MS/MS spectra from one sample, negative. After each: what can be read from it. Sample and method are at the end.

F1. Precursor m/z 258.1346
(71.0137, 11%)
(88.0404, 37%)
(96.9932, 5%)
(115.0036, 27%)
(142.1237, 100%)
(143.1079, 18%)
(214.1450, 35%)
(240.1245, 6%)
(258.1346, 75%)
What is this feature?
Ion formula C12H20NO5-; adduct and structure open. Collision energy 27.5.
Assigned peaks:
  m/z 258.1346 C12H20NO5- (precursor)
  m/z 240.1245 C12H18NO4- (loss of H2O)
  m/z 214.1450 C11H20NO3- (loss of CO2)
  m/z 143.1079 C8H15O2-
  m/z 142.1237 C8H16NO-
  m/z 115.0036 C4H3O4-
  m/z 96.9932 C4HO3-
  m/z 88.0404 C3H6NO2-
  m/z 71.0137 C3H3O2-

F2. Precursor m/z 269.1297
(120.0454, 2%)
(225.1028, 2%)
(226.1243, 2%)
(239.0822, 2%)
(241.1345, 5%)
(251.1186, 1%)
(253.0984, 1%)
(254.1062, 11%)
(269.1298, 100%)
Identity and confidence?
Likely formula C16H18N2O2 ([M-H]-, ion C16H17N2O2-). Collision energy 27.5.
Assigned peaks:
  m/z 269.1298 C16H17N2O2- (precursor)
  m/z 254.1062 C15H14N2O2-•
  m/z 253.0984 C15H13N2O2- (loss of CH4)
  m/z 251.1186 C16H15N2O- (loss of H2O)
  m/z 241.1345 C15H17N2O- (loss of CO)
  m/z 239.0822 C14H11N2O2- (loss of C2H6)
  m/z 226.1243 C15H16NO- (loss of HNCO)
  m/z 225.1028 C14H13N2O- (loss of C2H4O)
  m/z 120.0454 C7H6NO-

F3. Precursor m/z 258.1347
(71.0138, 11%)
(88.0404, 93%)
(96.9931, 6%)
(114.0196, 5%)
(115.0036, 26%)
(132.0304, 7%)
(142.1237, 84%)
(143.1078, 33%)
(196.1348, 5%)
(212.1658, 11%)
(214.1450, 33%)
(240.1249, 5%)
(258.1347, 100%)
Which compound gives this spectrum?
Ion formula C12H20NO5-; adduct and structure open. Collision energy 27.5.
Assigned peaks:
  m/z 258.1347 C12H20NO5- (precursor)
  m/z 240.1249 C12H18NO4- (loss of H2O)
  m/z 214.1450 C11H20NO3- (loss of CO2)
  m/z 196.1348 C11H18NO2- (loss of CH2O3)
  m/z 143.1078 C8H15O2-
  m/z 142.1237 C8H16NO-
  m/z 132.0304 C4H6NO4-
  m/z 115.0036 C4H3O4-
  m/z 114.0196 C4H4NO3-
  m/z 96.9931 C4HO3-
  m/z 88.0404 C3H6NO2-
  m/z 71.0138 C3H3O2-

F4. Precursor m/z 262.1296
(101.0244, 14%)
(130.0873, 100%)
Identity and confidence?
Likely formula C11H21NO6 ([M-H]-, ion C11H20NO6-). Collision energy 27.5.
Possible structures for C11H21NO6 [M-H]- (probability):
  CC(C)CC(NCC(=O)C(O)C(O)CO)C(=O)O 0.17
  CCC(C)C(NCC(=O)C(O)C(O)CO)C(=O)O 0.05
  other 0.78
Assigned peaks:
  m/z 130.0873 C6H12NO2-
  m/z 101.0244 C4H5O3-

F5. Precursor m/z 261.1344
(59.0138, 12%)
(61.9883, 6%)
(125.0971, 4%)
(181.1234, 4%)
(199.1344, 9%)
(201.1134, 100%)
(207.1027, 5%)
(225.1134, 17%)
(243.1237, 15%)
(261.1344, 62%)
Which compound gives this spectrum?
Ion formula C12H21O6-; adduct and structure open. Collision energy 27.5.
Assigned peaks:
  m/z 261.1344 C12H21O6- (precursor)
  m/z 243.1237 C12H19O5- (loss of H2O)
  m/z 225.1134 C12H17O4- (loss of 2 H2O)
  m/z 207.1027 C12H15O3- (loss of 3 H2O)
  m/z 201.1134 C10H17O4- (loss of C2H4O2)
  m/z 199.1344 C11H19O3- (loss of CH2O3)
  m/z 181.1234 C11H17O2- (loss of CH4O4)
  m/z 125.0971 C8H13O-
  m/z 59.0138 C2H3O2-

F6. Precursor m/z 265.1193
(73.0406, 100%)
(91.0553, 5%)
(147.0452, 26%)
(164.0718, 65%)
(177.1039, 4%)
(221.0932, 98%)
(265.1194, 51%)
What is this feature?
[M-H]- of C13H18N2O4: H-Thr-Phe-OH, CC(O)C(N)C(=O)NC(Cc1ccccc1)C(=O)O, or an isomer much like it. Class: Carboxylic acids and derivatives. Collision energy 27.5.
Possible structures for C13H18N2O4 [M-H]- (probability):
  H-Thr-Phe-OH, CC(O)C(N)C(=O)NC(Cc1ccccc1)C(=O)O 0.95
  other 0.05
Assigned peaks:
  m/z 265.1194 C13H17N2O4- (precursor)
  m/z 221.0932 C11H13N2O3- (loss of C2H4O)
  m/z 177.1039 C10H13N2O- (loss of C3H4O3)
  m/z 164.0718 C9H10NO2-
  m/z 147.0452 C9H7O2-
  m/z 91.0553 C7H7-
  m/z 73.0406 C2H5N2O-

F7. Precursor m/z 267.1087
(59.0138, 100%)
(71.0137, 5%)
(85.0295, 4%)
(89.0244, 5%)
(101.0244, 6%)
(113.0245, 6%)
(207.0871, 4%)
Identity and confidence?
Ion formula C10H19O8-; adduct and structure open. Collision energy 27.5.
Assigned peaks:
  m/z 207.0871 C8H15O6- (loss of C2H4O2)
  m/z 113.0245 C5H5O3-
  m/z 101.0244 C4H5O3-
  m/z 89.0244 C3H5O3-
  m/z 85.0295 C4H5O2-
  m/z 71.0137 C3H3O2-
  m/z 59.0138 C2H3O2-

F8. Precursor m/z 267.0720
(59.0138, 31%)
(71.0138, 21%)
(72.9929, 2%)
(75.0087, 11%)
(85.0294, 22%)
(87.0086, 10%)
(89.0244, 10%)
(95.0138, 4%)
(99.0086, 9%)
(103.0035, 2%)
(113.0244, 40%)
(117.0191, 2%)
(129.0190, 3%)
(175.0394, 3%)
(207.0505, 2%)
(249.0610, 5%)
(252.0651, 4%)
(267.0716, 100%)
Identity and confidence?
Likely formula C9H16O9 ([M-H]-, ion C9H15O9-). Collision energy 27.5.
Possible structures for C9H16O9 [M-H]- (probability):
  O=C(O)C1OC(OCC(O)CO)C(O)C(O)C1O (in silico) 0.06
  O=C(O)C1OC(C(O)C(O)CO)C(O)C(O)C1O 0.05
  O=C(O)C1OC(OC(CO)CO)C(O)C(O)C1O (in silico) 0.04
  other 0.85
Assigned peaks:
  m/z 267.0716 C9H15O9- (precursor)
  m/z 249.0610 C9H13O8- (loss of H2O)
  m/z 207.0505 C7H11O7- (loss of C2H4O2)
  m/z 129.0190 C5H5O4-
  m/z 117.0191 C4H5O4-
  m/z 113.0244 C5H5O3-
  m/z 103.0035 C3H3O4-
  m/z 99.0086 C4H3O3-
  m/z 95.0138 C5H3O2-
  m/z 89.0244 C3H5O3-
  m/z 87.0086 C3H3O3-
  m/z 85.0294 C4H5O2-
  m/z 75.0087 C2H3O3-
  m/z 72.9929 C2HO3-
  m/z 71.0138 C3H3O2-
  m/z 59.0138 C2H3O2-

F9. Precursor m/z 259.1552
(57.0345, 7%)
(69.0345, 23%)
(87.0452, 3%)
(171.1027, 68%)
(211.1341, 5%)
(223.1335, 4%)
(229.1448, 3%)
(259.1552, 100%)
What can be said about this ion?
Likely formula C13H24O5 ([M-H]-, ion C13H23O5-). Collision energy 27.5.
Assigned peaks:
  m/z 259.1552 C13H23O5- (precursor)
  m/z 229.1448 C12H21O4- (loss of CH2O)
  m/z 223.1335 C13H19O3- (loss of 2 H2O)
  m/z 211.1341 C12H19O3- (loss of CH4O2)
  m/z 171.1027 C9H15O3- (loss of C4H8O2)
  m/z 87.0452 C4H7O2-
  m/z 69.0345 C4H5O-
  m/z 57.0345 C3H5O-

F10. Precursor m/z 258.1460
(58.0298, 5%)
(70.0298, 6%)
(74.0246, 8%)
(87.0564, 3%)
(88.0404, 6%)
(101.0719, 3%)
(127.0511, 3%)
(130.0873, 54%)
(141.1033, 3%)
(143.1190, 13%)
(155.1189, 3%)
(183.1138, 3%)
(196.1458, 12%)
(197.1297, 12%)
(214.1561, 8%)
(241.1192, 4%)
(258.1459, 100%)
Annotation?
Likely formula C11H21N3O4 ([M-H]-, ion C11H20N3O4-). Collision energy 27.5.
Assigned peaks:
  m/z 258.1459 C11H20N3O4- (precursor)
  m/z 241.1192 C11H17N2O4- (loss of NH3)
  m/z 214.1561 C10H20N3O2- (loss of CO2)
  m/z 197.1297 C10H17N2O2- (loss of CH3NO2)
  m/z 196.1458 C10H18N3O- (loss of CH2O3)
  m/z 183.1138 C9H15N2O2- (loss of C2H5NO2)
  m/z 155.1189 C8H15N2O-
  m/z 143.1190 C7H15N2O-
  m/z 141.1033 C7H13N2O-
  m/z 130.0873 C6H12NO2-
  m/z 127.0511 C5H7N2O2-
  m/z 101.0719 C4H9N2O-
  m/z 88.0404 C3H6NO2-
  m/z 87.0564 C3H7N2O-
  m/z 74.0246 C2H4NO2-
  m/z 70.0298 C3H4NO-
  m/z 58.0298 C2H4NO-

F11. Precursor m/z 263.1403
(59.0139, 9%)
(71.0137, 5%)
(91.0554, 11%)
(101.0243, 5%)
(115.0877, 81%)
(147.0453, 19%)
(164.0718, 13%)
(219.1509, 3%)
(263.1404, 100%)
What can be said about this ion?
Level 2: Valylphenylalanine | C14H20N2O3 | [M-H]- | O=C(NC(Cc1ccccc1)C(=O)O)C(N)C(C)C. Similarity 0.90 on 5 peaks. Collision energy 27.5.
Assigned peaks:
  m/z 263.1404 C14H19N2O3- (precursor)
  m/z 219.1509 C13H19N2O- (loss of CO2)
  m/z 164.0718 C9H10NO2- (*NC(Cc1ccccc1)C(=O)O)
  m/z 147.0453 C9H7O2- (*C(Cc1ccccc1)C(=O)O)
  m/z 115.0877 C5H11N2O- (*NC(=O)C(N)C(C)C)
  m/z 91.0554 C7H7- (*Cc1ccccc1)

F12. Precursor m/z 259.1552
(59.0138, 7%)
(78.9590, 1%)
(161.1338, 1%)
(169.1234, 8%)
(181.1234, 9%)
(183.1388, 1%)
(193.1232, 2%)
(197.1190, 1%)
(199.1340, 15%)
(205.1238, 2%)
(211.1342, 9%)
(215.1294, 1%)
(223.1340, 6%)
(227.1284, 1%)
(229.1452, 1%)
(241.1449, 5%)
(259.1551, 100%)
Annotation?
Ion formula C13H23O5-; adduct and structure open. Collision energy 27.5.
Assigned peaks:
  m/z 259.1551 C13H23O5- (precursor)
  m/z 241.1449 C13H21O4- (loss of H2O)
  m/z 229.1452 C12H21O4- (loss of CH2O)
  m/z 227.1284 C12H19O4- (loss of CH4O)
  m/z 223.1340 C13H19O3- (loss of 2 H2O)
  m/z 215.1294 C11H19O4- (loss of C2H4O)
  m/z 211.1342 C12H19O3- (loss of CH4O2)
  m/z 205.1238 C13H17O2- (loss of 3 H2O)
  m/z 199.1340 C11H19O3- (loss of C2H4O2)
  m/z 197.1190 C11H17O3- (loss of C2H6O2)
  m/z 193.1232 C12H17O2- (loss of CH6O3)
  m/z 183.1388 C11H19O2- (loss of C2H4O3)
  m/z 181.1234 C11H17O2- (loss of C2H6O3)
  m/z 169.1234 C10H17O2- (loss of C3H6O3)
  m/z 161.1338 C12H17- (loss of CH6O5)
  m/z 59.0138 C2H3O2-

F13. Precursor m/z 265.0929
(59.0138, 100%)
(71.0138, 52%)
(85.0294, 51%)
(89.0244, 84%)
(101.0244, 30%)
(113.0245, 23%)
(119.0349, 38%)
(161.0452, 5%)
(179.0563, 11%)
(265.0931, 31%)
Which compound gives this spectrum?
Likely formula C10H18O8 ([M-H]-, ion C10H17O8-). Collision energy 27.5.
Possible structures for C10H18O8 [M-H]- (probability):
  CC(C)(OC1OC(CO)C(O)C(O)C1O)C(=O)O 0.23
  other 0.77
Assigned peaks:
  m/z 265.0931 C10H17O8- (precursor)
  m/z 179.0563 C6H11O6- (loss of C4H6O2)
  m/z 161.0452 C6H9O5-
  m/z 119.0349 C4H7O4-
  m/z 113.0245 C5H5O3-
  m/z 101.0244 C4H5O3-
  m/z 89.0244 C3H5O3-
  m/z 85.0294 C4H5O2-
  m/z 71.0138 C3H3O2-
  m/z 59.0138 C2H3O2-

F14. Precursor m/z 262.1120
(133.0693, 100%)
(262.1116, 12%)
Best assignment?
Likely formula C11H21NO4S ([M-H]-, ion C11H20NO4S-). Class: Carboxylic acids and derivatives. Collision energy 27.5.
Assigned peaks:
  m/z 262.1116 C11H20NO4S- (precursor)
  m/z 133.0693 C6H13OS-

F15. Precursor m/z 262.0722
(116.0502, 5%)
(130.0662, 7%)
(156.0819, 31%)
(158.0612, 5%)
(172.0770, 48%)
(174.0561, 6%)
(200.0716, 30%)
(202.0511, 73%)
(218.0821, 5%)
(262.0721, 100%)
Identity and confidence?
Ion formula C13H12NO5-; adduct and structure open. Collision energy 27.5.
Assigned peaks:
  m/z 262.0721 C13H12NO5- (precursor)
  m/z 218.0821 C12H12NO3- (loss of CO2)
  m/z 202.0511 C11H8NO3- (loss of C2H4O2)
  m/z 200.0716 C12H10NO2- (loss of CH2O3)
  m/z 174.0561 C10H8NO2- (loss of C3H4O3)
  m/z 172.0770 C11H10NO- (loss of C2H2O4)
  m/z 158.0612 C10H8NO-
  m/z 156.0819 C11H10N-
  m/z 130.0662 C9H8N-
  m/z 116.0502 C8H6N-

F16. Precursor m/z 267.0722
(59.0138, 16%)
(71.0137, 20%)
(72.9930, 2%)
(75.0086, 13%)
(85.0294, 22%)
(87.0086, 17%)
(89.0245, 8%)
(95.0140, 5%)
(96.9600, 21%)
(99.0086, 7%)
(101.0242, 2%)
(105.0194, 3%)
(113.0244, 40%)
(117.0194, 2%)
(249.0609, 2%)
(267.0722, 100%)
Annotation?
Likely formula C9H16O9 ([M-H]-, ion C9H15O9-). Collision energy 27.5.
Possible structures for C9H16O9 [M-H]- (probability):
  O=C(O)C1OC(OCC(O)CO)C(O)C(O)C1O (in silico) 0.06
  O=C(O)C1OC(C(O)C(O)CO)C(O)C(O)C1O 0.05
  O=C(O)C1OC(OC(CO)CO)C(O)C(O)C1O (in silico) 0.04
  other 0.85
Assigned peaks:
  m/z 267.0722 C9H15O9- (precursor)
  m/z 117.0194 C4H5O4-
  m/z 113.0244 C5H5O3-
  m/z 105.0194 C3H5O4-
  m/z 101.0242 C4H5O3-
  m/z 99.0086 C4H3O3-
  m/z 95.0140 C5H3O2-
  m/z 89.0245 C3H5O3-
  m/z 87.0086 C3H3O3-
  m/z 85.0294 C4H5O2-
  m/z 75.0086 C2H3O3-
  m/z 72.9930 C2HO3-
  m/z 71.0137 C3H3O2-
  m/z 59.0138 C2H3O2-

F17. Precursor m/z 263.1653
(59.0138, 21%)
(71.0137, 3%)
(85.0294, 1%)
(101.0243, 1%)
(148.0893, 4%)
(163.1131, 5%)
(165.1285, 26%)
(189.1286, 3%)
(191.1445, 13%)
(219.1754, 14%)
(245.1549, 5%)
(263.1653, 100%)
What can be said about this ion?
Ion formula C16H23O3-; adduct and structure open. Collision energy 27.5.
Assigned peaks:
  m/z 263.1653 C16H23O3- (precursor)
  m/z 245.1549 C16H21O2- (loss of H2O)
  m/z 219.1754 C15H23O- (loss of CO2)
  m/z 191.1445 C13H19O- (loss of C3H4O2)
  m/z 189.1286 C13H17O- (loss of C3H6O2)
  m/z 165.1285 C11H17O- (loss of C5H6O2)
  m/z 163.1131 C11H15O-
  m/z 148.0893 C10H12O-•
  m/z 101.0243 C4H5O3-
  m/z 85.0294 C4H5O2-
  m/z 71.0137 C3H3O2-
  m/z 59.0138 C2H3O2-

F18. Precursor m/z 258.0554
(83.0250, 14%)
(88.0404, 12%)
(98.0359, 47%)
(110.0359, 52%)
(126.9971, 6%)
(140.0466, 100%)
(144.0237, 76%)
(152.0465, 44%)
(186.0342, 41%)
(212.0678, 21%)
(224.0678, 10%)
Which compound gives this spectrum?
Likely formula C9H13N3O4S ([M-H]-, ion C9H12N3O4S-). Collision energy 27.5.
Assigned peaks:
  m/z 224.0678 C9H10N3O4- (loss of H2S)
  m/z 212.0678 C8H10N3O4- (loss of CH2S)
  m/z 186.0342 C6H8N3O2S- (loss of C3H4O2)
  m/z 152.0465 C6H6N3O2-
  m/z 144.0237 C4H6N3OS-
  m/z 140.0466 C5H6N3O2-
  m/z 126.9971 C4H3N2OS-
  m/z 110.0359 C4H4N3O-
  m/z 98.0359 C3H4N3O-
  m/z 88.0404 C3H6NO2-
  m/z 83.0250 C3H3N2O-

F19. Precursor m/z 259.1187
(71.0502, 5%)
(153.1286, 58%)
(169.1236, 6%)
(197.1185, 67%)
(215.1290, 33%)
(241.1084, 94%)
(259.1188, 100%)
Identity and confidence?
Ion formula C12H19O6-; adduct and structure open. Collision energy 27.5.
Assigned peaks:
  m/z 259.1188 C12H19O6- (precursor)
  m/z 241.1084 C12H17O5- (loss of H2O)
  m/z 215.1290 C11H19O4- (loss of CO2)
  m/z 197.1185 C11H17O3- (loss of CH2O3)
  m/z 169.1236 C10H17O2- (loss of C2H2O4)
  m/z 153.1286 C10H17O-
  m/z 71.0502 C4H7O-

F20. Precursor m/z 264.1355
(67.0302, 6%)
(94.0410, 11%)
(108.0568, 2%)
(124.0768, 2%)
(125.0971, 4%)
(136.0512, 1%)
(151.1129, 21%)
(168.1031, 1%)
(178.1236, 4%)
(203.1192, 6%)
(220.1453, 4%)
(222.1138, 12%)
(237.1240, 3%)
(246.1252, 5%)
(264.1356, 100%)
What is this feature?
Ion formula probably C13H18N3O3-. Collision energy 27.5.
Assigned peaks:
  m/z 264.1356 C13H18N3O3- (precursor)
  m/z 246.1252 C13H16N3O2- (loss of H2O)
  m/z 237.1240 C12H17N2O3- (loss of HCN)
  m/z 222.1138 C12H16NO3- (loss of CH2N2)
  m/z 220.1453 C12H18N3O- (loss of CO2)
  m/z 203.1192 C12H15N2O- (loss of CH3NO2)
  m/z 178.1236 C11H16NO- (loss of C2H2N2O2)
  m/z 168.1031 C9H14NO2- (loss of C4H4N2O)
  m/z 151.1129 C10H15O-
  m/z 136.0512 C6H6N3O-
  m/z 125.0971 C8H13O-
  m/z 124.0768 C7H10NO-
  m/z 108.0568 C5H6N3-
  m/z 94.0410 C4H4N3-
  m/z 67.0302 C3H3N2-

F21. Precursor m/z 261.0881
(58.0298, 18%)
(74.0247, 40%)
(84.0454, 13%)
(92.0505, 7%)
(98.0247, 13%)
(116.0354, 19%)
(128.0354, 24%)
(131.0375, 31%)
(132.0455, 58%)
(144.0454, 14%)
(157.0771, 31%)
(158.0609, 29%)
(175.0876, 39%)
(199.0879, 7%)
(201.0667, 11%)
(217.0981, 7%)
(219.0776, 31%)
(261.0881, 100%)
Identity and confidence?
Ion formula C13H13N2O4-; adduct and structure open. Collision energy 27.5.
Assigned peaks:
  m/z 261.0881 C13H13N2O4- (precursor)
  m/z 219.0776 C11H11N2O3- (loss of C2H2O)
  m/z 217.0981 C12H13N2O2- (loss of CO2)
  m/z 201.0667 C11H9N2O2- (loss of C2H4O2)
  m/z 199.0879 C12H11N2O- (loss of CH2O3)
  m/z 175.0876 C10H11N2O- (loss of C3H2O3)
  m/z 158.0609 C10H8NO-
  m/z 157.0771 C10H9N2-
  m/z 144.0454 C9H6NO-
  m/z 132.0455 C8H6NO-
  m/z 131.0375 C8H5NO-•
  m/z 128.0354 C5H6NO3-
  m/z 116.0354 C4H6NO3-
  m/z 98.0247 C4H4NO2-
  m/z 92.0505 C6H6N-
  m/z 84.0454 C4H6NO-
  m/z 74.0247 C2H4NO2-
  m/z 58.0298 C2H4NO-

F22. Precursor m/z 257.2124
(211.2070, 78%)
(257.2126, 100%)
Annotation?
Ion formula C15H29O3-; adduct and structure open. Collision energy 27.5.
Assigned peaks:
  m/z 257.2126 C15H29O3- (precursor)
  m/z 211.2070 C14H27O- (loss of CH2O2)

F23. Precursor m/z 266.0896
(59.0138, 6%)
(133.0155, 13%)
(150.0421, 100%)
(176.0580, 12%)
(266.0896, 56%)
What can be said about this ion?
Level 2: 2'-Deoxyguanosine | C10H13N5O4 | [M-H]- | N=c1nc(O)c2ncn(C3CC(O)C(CO)O3)c2[nH]1. Collision energy 27.5.
Assigned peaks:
  m/z 266.0896 C10H12N5O4- (precursor)
  m/z 176.0580 C7H6N5O- (loss of C3H6O3)
  m/z 150.0421 C5H4N5O- (*n1cnc2c(O)nc(=N)[nH]c21)
  m/z 59.0138 C2H3O2-

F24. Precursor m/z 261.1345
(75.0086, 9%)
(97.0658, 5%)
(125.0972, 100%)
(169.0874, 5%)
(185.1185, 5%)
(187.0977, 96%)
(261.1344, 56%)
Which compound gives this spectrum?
Ion formula C12H21O6-; adduct and structure open. Collision energy 27.5.
Assigned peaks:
  m/z 261.1344 C12H21O6- (precursor)
  m/z 187.0977 C9H15O4- (loss of C3H6O2)
  m/z 185.1185 C10H17O3- (loss of C2H4O3)
  m/z 169.0874 C9H13O3- (loss of C3H8O3)
  m/z 125.0972 C8H13O-
  m/z 97.0658 C6H9O-
  m/z 75.0086 C2H3O3-

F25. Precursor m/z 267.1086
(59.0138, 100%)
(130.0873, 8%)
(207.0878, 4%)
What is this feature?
Ion formula C10H19O8-; adduct and structure open. Collision energy 27.5.
Assigned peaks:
  m/z 207.0878 C8H15O6- (loss of C2H4O2)
  m/z 59.0138 C2H3O2-

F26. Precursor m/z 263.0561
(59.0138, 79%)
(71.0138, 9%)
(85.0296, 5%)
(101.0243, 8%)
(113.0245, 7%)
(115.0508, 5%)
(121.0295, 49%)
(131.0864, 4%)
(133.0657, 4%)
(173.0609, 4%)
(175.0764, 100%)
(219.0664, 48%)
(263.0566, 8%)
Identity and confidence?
Likely formula C13H12O6 ([M-H]-, ion C13H11O6-). Collision energy 27.5.
Possible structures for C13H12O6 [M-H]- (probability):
  CC(C)(c1ccc(C(=O)O)o1)c1ccc(C(=O)O)o1 0.07
  Botryobutenolide A, O=C(O)CCC1OC(=O)C(O)=C1c1ccc(O)cc1 0.07
  other 0.86
Assigned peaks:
  m/z 263.0566 C13H11O6- (precursor)
  m/z 219.0664 C12H11O4- (loss of CO2)
  m/z 175.0764 C11H11O2- (loss of C2O4)
  m/z 173.0609 C11H9O2- (loss of C2H2O4)
  m/z 133.0657 C9H9O-
  m/z 131.0864 C10H11-
  m/z 121.0295 C7H5O2-
  m/z 113.0245 C5H5O3-
  m/z 101.0243 C4H5O3-
  m/z 85.0296 C4H5O2-
  m/z 71.0138 C3H3O2-
  m/z 59.0138 C2H3O2-

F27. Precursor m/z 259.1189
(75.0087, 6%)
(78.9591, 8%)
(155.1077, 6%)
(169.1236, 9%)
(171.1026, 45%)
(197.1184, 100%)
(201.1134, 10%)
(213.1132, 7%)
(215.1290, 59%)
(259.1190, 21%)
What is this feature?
Ion formula C12H19O6-; adduct and structure open. Collision energy 27.5.
Assigned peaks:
  m/z 259.1190 C12H19O6- (precursor)
  m/z 215.1290 C11H19O4- (loss of CO2)
  m/z 213.1132 C11H17O4- (loss of CH2O2)
  m/z 201.1134 C10H17O4- (loss of C2H2O2)
  m/z 197.1184 C11H17O3- (loss of CH2O3)
  m/z 171.1026 C9H15O3- (loss of C3H4O3)
  m/z 169.1236 C10H17O2- (loss of C2H2O4)
  m/z 155.1077 C9H15O2-
  m/z 75.0087 C2H3O3-

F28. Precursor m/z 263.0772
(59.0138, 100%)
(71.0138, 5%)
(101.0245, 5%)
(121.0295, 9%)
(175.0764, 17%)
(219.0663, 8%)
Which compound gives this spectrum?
Likely formula C10H16O8 ([M-H]-, ion C10H15O8-). Collision energy 27.5.
Assigned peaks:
  m/z 121.0295 C7H5O2-
  m/z 101.0245 C4H5O3-
  m/z 71.0138 C3H3O2-
  m/z 59.0138 C2H3O2-

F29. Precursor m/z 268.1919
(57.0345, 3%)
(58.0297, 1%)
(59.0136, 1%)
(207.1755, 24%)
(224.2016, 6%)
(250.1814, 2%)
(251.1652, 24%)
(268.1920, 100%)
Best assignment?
Likely formula C15H27NO3 ([M-H]-, ion C15H26NO3-). Collision energy 27.5.
Assigned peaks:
  m/z 268.1920 C15H26NO3- (precursor)
  m/z 251.1652 C15H23O3- (loss of NH3)
  m/z 250.1814 C15H24NO2- (loss of H2O)
  m/z 224.2016 C14H26NO- (loss of CO2)
  m/z 207.1755 C14H23O- (loss of CH3NO2)
  m/z 59.0136 C2H3O2-
  m/z 58.0297 C2H4NO-
  m/z 57.0345 C3H5O-

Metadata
Study organism: Astragalus membranaceus
Acquired on: Q Exactive
Title: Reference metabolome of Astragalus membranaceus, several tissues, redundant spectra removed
